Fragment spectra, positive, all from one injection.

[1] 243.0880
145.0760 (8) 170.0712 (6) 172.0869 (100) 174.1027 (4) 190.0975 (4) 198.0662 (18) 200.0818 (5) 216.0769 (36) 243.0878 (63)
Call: Putatively lumichrome (C12H10N4O2, [M+H]+): Cc1cc2nc3nc(O)nc(O)c3nc2cc1C. Belongs to Organoheterocyclic compounds > Pteridines and derivatives. Observed at 295 s.
Peak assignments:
m/z 243.0878 precursor
m/z 216.0769 C11H10N3O2+ loss of HCN
m/z 200.0818 C11H10N3O+ loss of HNCO
m/z 198.0662 C11H8N3O+ loss of CH3NO
m/z 172.0869 C10H10N3+ loss of C2HNO2
m/z 170.0712 C10H8N3+ loss of C2H3NO2
m/z 145.0760 C9H9N2+ loss of C3H2N2O2

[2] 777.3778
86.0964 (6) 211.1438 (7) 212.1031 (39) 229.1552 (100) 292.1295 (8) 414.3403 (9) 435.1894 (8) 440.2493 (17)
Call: No confident match or formula. Observed at 300 s.

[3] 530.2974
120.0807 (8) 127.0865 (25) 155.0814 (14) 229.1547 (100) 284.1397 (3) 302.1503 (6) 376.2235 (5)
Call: Ion C27H40N5O6+, likely [M+H]+ of C27H39N5O6; structure open. Class: Polypeptides. Estimated probability 0.98. Observed at 300 s.
Peak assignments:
m/z 376.2235 C20H30N3O4+
m/z 302.1503 C16H20N3O3+
m/z 229.1547 C11H21N2O3+
m/z 155.0814 C7H11N2O2+
m/z 127.0865 C6H11N2O+
m/z 120.0807 C8H10N+
Possible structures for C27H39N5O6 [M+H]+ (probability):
CCC(C)C(NC(=O)C1CCCN1C(=O)C(Cc1ccccc1)NC(=O)C1CCCN1C(=O)CN)C(=O)O: 0.49
CC(C)CC(NC(=O)C1CCCN1C(=O)C(Cc1ccccc1)NC(=O)C1CCCN1C(=O)CN)C(=O)O: 0.21
other: 0.30

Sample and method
Organism or sample type: Escherichia coli
Instrument: Orbitrap ID-X
Sample metadata: medium: LB; extract: methanol pellet extraction; method: Orbitrap ID-X LC-MS/MS
Dataset: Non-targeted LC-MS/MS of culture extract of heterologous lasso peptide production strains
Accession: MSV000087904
